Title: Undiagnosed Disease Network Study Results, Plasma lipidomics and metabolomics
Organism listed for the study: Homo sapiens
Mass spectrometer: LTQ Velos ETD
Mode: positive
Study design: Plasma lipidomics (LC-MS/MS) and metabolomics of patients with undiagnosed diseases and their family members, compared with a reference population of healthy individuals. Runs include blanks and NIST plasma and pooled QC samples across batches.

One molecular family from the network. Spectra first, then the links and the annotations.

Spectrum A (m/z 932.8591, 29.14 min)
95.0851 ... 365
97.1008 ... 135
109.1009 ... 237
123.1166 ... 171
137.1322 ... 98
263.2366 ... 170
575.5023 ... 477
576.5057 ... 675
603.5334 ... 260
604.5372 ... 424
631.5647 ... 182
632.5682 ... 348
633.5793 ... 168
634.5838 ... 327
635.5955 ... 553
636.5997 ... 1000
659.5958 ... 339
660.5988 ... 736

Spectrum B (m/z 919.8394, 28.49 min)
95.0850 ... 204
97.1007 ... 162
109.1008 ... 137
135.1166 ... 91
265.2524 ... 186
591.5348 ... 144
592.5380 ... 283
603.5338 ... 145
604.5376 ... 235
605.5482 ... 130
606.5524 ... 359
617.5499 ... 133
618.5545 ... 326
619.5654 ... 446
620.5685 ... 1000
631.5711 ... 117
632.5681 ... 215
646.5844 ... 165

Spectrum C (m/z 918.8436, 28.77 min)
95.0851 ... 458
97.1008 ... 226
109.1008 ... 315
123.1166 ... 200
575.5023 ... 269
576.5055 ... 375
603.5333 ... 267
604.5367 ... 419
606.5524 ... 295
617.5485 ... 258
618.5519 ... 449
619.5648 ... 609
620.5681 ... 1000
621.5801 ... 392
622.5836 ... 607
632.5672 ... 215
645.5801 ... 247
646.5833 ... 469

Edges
A = C +CH2 (14.0154)
B = C +N -CH (0.9958)

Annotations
A: [M+NH4]+ of TG 56:2, C59H110O6 (rule-based lipid annotation).
C: triacylglycerol; TG 55:2; C58H108O6; [M+NH4]+.
B: Peaks explained: 619.5654 C40H75O4+, 265.2524 C18H33O+, 97.1007 C7H13+, 95.0850 C7H11+. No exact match. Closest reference: TG 53:2 ([M+NH4]+ 890.8171), shifted by +29.0265 (+CH3N). That gives C57H107NO6 ([M+NH4]+). Treat the relationship as a lead only.
